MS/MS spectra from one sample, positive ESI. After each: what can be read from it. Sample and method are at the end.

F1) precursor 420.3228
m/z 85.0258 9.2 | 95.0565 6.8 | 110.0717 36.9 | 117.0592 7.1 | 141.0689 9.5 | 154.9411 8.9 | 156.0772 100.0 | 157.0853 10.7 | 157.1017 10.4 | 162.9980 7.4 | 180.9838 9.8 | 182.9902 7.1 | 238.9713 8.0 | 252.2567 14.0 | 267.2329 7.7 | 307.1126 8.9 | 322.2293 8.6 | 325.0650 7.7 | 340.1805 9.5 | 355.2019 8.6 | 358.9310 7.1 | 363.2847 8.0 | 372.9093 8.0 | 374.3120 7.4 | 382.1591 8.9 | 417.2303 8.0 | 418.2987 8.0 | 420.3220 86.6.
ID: Ion C24H42N3O3+, likely [M+H]+ of C24H41N3O3; structure open. Likely class: Carboxylic acids and derivatives. Elutes at 362 s.
Peak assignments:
- 420.3220 precursor
- 157.1017 C12H13+
- 157.0853 C8H13O3+
- 156.0772 C6H10N3O2+
- 141.0689 C11H9+
- 110.0717 C5H8N3+

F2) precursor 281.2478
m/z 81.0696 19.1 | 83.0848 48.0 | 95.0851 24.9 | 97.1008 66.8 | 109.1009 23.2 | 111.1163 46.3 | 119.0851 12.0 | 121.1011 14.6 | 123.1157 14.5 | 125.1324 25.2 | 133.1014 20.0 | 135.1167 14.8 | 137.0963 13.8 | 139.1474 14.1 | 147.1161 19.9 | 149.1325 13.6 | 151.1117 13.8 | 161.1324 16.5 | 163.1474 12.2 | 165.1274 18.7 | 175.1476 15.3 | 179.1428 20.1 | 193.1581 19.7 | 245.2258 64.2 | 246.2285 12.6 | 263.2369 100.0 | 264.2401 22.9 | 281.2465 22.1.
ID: The ion is C18H33O2+. Likely class: Fatty Acyls. Elutes at 358 s.
Peak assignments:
- 281.2465 precursor
- 263.2369 C18H31O+ (H2O lost)
- 245.2258 C18H29+ (2 H2O lost)
- 193.1581 C13H21O+ (C5H12O lost)
- 179.1428 C12H19O+
- 165.1274 C11H17O+
- 163.1474 C12H19+
- 151.1117 C10H15O+
- 149.1325 C11H17+
- 147.1161 C11H15+
- 139.1474 C10H19+
- 137.0963 C9H13O+
- 135.1167 C10H15+
- 133.1014 C10H13+
- 125.1324 C9H17+
- 123.1157 C9H15+
- 121.1011 C9H13+
- 119.0851 C9H11+
- 111.1163 C8H15+
- 109.1009 C8H13+
- 97.1008 C7H13+
- 95.0851 C7H11+
- 83.0848 C6H11+
- 81.0696 C6H9+

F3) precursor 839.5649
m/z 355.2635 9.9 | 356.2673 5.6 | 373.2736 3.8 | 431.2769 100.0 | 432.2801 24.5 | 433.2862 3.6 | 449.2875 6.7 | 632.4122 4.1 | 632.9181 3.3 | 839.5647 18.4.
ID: The ion is C48H80NaO10+. Likely class: Steroids and steroid derivatives. Elutes at 273 s.
Peak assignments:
- 839.5647 precursor
- 355.2635 C24H35O2+

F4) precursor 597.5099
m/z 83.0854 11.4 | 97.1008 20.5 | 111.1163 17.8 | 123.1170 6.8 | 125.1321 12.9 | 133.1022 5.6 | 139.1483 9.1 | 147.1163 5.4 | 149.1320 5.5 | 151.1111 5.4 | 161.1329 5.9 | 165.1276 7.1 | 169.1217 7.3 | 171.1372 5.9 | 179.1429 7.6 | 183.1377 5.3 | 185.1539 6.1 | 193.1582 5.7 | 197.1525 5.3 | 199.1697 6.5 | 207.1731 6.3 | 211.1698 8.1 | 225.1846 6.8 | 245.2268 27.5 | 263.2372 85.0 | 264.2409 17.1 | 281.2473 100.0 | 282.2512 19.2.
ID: The ion is C36H69O6+. Likely class: Fatty Acyls. Elutes at 359 s.
Peak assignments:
- 281.2473 C18H33O2+
- 263.2372 C18H31O+
- 245.2268 C18H29+
- 225.1846 C14H25O2+
- 211.1698 C13H23O2+
- 207.1731 C14H23O+
- 199.1697 C12H23O2+
- 197.1525 C12H21O2+
- 193.1582 C13H21O+
- 185.1539 C11H21O2+
- 183.1377 C11H19O2+
- 179.1429 C12H19O+
- 171.1372 C10H19O2+
- 169.1217 C10H17O2+
- 165.1276 C11H17O+
- 161.1329 C12H17+
- 151.1111 C10H15O+
- 149.1320 C11H17+
- 147.1163 C11H15+
- 139.1483 C10H19+
- 125.1321 C9H17+
- 123.1170 C9H15+
- 111.1163 C8H15+
- 97.1008 C7H13+
- 83.0854 C6H11+

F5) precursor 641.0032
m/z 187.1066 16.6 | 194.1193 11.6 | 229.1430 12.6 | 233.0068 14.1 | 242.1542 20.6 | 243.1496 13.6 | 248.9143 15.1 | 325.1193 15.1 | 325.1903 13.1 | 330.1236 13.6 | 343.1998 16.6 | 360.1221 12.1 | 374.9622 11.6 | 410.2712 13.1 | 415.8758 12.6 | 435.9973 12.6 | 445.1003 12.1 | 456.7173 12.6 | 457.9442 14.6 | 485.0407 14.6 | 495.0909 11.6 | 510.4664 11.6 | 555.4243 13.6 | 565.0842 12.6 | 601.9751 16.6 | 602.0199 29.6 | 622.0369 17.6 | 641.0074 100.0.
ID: Not annotated. Elutes at 168 s.

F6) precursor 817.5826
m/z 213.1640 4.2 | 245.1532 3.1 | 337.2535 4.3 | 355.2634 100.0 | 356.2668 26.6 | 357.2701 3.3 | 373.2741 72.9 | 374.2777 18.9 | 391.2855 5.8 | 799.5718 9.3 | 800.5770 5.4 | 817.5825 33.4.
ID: The ion is C48H81O10+. Likely class: Steroids and steroid derivatives. Elutes at 272 s.
Peak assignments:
- 817.5825 precursor
- 799.5718 C48H79O9+ (H2O lost)
- 373.2741 C24H37O3+
- 355.2634 C24H35O2+
- 337.2535 C24H33O+
- 213.1640 C16H21+
Chance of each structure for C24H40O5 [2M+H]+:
- cholic acid, CC(CCC(=O)O)C1CCC2C3C(O)CC4CC(O)CCC4(C)C3CC(O)C12C: 30%
- not listed: 70%

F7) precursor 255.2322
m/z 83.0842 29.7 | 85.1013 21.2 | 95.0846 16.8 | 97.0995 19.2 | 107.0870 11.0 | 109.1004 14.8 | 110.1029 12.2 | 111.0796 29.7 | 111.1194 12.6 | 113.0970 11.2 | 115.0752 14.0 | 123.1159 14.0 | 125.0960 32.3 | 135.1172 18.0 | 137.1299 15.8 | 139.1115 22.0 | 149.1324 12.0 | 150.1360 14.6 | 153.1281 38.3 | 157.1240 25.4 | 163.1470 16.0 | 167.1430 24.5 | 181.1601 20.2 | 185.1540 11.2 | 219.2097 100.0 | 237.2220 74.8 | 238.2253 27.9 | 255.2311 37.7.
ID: The ion is C16H31O2+. Elutes at 339 s.
Peak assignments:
- 255.2311 precursor
- 219.2097 C16H27+ (2 H2O lost)
- 185.1540 C11H21O2+ (C5H10 lost)
- 167.1430 C11H19O+ (C5H12O lost)
- 153.1281 C10H17O+
- 139.1115 C9H15O+
- 135.1172 C10H15+
- 125.0960 C8H13O+
- 123.1159 C9H15+
- 115.0752 C6H11O2+
- 111.0796 C7H11O+
- 109.1004 C8H13+
- 95.0846 C7H11+
- 85.1013 C6H13+

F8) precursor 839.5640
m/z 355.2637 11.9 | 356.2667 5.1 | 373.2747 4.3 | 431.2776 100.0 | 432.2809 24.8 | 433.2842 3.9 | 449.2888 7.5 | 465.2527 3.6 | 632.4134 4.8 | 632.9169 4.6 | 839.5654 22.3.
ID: The ion is C48H80NaO10+. Likely class: Steroids and steroid derivatives. Elutes at 272 s.
Peak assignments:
- 839.5654 precursor
- 449.2888 C26H41O6+
- 373.2747 C24H37O3+
- 355.2637 C24H35O2+

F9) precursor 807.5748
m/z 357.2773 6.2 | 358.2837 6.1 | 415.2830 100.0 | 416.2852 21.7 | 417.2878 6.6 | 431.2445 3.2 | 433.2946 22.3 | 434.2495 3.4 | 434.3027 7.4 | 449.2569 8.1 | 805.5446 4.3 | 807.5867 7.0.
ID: The ion is C48H80NaO8+. Likely class: Steroids and steroid derivatives. Elutes at 312 s.
Peak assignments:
- 433.2946 C26H41O5+

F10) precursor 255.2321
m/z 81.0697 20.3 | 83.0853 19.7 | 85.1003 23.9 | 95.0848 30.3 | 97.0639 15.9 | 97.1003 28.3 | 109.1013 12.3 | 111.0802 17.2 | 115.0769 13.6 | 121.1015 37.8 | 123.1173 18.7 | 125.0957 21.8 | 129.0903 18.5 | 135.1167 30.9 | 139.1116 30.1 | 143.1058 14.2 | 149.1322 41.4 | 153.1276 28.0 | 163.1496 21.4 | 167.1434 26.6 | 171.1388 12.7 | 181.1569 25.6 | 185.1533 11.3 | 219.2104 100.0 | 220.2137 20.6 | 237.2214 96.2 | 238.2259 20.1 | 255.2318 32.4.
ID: The ion is C16H31O2+. Elutes at 340 s.
Peak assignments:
- 255.2318 precursor
- 237.2214 C16H29O+ (H2O lost)
- 219.2104 C16H27+ (2 H2O lost)
- 185.1533 C11H21O2+ (C5H10 lost)
- 167.1434 C11H19O+ (C5H12O lost)
- 153.1276 C10H17O+
- 143.1058 C8H15O2+
- 139.1116 C9H15O+
- 135.1167 C10H15+
- 129.0903 C7H13O2+
- 125.0957 C8H13O+
- 123.1173 C9H15+
- 121.1015 C9H13+
- 111.0802 C7H11O+
- 109.1013 C8H13+
- 97.1003 C7H13+
- 97.0639 C6H9O+
- 95.0848 C7H11+
- 85.1003 C6H13+
- 83.0853 C6H11+
- 81.0697 C6H9+

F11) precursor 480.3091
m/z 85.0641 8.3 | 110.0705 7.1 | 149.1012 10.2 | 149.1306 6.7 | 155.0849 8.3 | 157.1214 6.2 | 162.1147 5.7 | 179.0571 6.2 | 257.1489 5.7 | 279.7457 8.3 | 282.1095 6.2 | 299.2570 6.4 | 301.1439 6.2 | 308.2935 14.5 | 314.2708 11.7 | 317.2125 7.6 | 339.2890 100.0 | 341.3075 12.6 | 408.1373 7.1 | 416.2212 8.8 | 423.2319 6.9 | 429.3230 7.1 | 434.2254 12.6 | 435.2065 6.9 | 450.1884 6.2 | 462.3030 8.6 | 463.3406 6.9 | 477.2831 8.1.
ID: Fragments are those of a lysophosphatidylethanolamine. Mass fits LPE 18:1, C23H46NO7P, as [M+H]+. Elutes at 366 s.
Peak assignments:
- 339.2890 C21H39O3+
- 308.2935 C20H38NO+
- 299.2570 C18H35O3+
- 282.1095 C10H21NO6P+
- 157.1214 C9H17O2+
- 155.0849 C12H11+
- 85.0641 C5H9O+

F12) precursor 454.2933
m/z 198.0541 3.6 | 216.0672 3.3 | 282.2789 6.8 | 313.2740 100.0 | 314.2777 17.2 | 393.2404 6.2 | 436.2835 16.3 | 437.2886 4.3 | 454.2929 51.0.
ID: Level 3: LPE 16:0 | C21H44NO7P | [M+H]+. Branching and the place of the chain on the backbone are not determined. Elutes at 356 s.
Peak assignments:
- 454.2929 precursor
- 393.2404 C19H38O6P+ (C2H7NO lost)
- 313.2740 C19H37O3+
- 282.2789 C18H36NO+

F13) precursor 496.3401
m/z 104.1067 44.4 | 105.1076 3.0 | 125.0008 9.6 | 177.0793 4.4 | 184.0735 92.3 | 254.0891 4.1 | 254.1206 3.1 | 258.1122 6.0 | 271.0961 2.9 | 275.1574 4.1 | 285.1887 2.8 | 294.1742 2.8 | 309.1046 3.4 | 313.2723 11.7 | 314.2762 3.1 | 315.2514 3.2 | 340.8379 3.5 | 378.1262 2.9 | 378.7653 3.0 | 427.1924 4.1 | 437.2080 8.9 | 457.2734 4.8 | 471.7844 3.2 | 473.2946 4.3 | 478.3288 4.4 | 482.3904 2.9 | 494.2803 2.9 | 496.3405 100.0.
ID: [M+H]+ of LPC 16:0, C24H50NO7P (rule-based lipid annotation). Elutes at 368 s.
Peak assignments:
- 496.3405 precursor
- 478.3288 C24H49NO6P+ (H2O lost)
- 313.2723 C19H37O3+
- 184.0735 C5H15NO4P+
- 104.1067 C5H14NO+

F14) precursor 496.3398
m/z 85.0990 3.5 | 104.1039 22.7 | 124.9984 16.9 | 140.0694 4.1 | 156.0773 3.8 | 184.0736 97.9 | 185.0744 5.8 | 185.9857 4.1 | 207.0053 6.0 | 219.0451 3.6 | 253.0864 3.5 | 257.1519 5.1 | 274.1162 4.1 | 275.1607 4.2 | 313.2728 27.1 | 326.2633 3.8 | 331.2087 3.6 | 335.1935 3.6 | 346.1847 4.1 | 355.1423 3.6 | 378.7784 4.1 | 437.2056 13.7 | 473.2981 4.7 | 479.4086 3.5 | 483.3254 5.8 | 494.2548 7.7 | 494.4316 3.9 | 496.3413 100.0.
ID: The ion is C24H51NO7P+. Likely class: Glycerophospholipids. Elutes at 367 s.
Peak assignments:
- 496.3413 precursor
- 313.2728 C19H37O3+
- 257.1519 C10H26O5P+
- 207.0053 C6H8O6P+
- 184.0736 C5H15NO4P+
- 140.0694 C7H10NO2+

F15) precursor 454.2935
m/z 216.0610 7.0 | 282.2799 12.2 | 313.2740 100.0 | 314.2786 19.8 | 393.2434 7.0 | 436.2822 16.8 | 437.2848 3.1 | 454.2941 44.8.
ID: lysophosphatidylethanolamine; LPE 16:0; C21H44NO7P; [M+H]+. Elutes at 358 s.
Peak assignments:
- 454.2941 precursor
- 436.2822 C21H43NO6P+ (H2O lost)
- 313.2740 C19H37O3+

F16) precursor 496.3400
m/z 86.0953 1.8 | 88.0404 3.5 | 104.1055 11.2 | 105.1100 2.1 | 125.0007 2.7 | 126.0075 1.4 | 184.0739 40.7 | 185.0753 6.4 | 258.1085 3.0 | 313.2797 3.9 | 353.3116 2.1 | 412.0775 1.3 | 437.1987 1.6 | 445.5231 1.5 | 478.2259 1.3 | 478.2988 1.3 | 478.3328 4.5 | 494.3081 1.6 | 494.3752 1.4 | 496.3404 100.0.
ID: [M+H]+ of LPC 16:0, C24H50NO7P (rule-based lipid annotation). The spectrum gives chain length, not branching or attachment site. Elutes at 369 s.
Peak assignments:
- 496.3404 precursor
- 184.0739 C5H15NO4P+

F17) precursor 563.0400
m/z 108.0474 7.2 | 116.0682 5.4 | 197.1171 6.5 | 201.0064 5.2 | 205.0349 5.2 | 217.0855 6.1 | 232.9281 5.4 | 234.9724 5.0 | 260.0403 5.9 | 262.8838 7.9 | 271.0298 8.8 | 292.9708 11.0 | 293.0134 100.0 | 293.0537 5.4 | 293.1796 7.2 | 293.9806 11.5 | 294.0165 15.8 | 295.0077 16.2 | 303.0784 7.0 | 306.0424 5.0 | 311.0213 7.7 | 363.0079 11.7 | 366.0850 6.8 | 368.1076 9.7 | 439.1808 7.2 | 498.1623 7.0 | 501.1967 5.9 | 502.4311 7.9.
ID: Unassigned. Elutes at 135 s.

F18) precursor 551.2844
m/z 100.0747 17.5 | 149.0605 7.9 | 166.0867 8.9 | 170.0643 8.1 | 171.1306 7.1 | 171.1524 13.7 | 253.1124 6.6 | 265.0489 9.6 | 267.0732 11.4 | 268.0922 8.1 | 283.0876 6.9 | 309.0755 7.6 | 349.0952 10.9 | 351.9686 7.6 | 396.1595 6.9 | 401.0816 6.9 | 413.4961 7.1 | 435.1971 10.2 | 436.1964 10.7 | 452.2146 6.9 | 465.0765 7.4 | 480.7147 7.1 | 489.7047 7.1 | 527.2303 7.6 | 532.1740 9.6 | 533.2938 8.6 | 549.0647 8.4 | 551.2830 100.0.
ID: Unassigned. Elutes at 141 s.

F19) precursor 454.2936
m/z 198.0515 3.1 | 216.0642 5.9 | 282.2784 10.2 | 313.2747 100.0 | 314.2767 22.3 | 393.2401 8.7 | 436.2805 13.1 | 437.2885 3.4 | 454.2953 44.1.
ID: lysophosphatidylethanolamine; LPE 16:0; C21H44NO7P; [M+H]+. Elutes at 360 s.
Peak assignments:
- 454.2953 precursor
- 436.2805 C21H43NO6P+ (H2O lost)
- 393.2401 C19H38O6P+ (C2H7NO lost)
- 282.2784 C18H36NO+

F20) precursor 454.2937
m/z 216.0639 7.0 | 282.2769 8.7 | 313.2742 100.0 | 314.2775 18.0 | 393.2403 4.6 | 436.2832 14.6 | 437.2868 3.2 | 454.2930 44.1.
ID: lysophosphatidylethanolamine; LPE 16:0; C21H44NO7P; [M+H]+. Elutes at 357 s.
Peak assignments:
- 454.2930 precursor
- 436.2832 C21H43NO6P+ (H2O lost)
- 393.2403 C19H38O6P+ (C2H7NO lost)
- 313.2742 C19H37O3+

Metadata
Species: Homo sapiens
Instrument: impact
Study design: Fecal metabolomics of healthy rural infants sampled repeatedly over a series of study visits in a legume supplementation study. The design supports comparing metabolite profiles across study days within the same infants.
Sample metadata: material: feces; clinical group: healthy; extract: ethanol-water (9:1); time: day 12; method: C18 reverse phase, ESI positive, Maxis Impact HD
Project: Malawi Legume Study
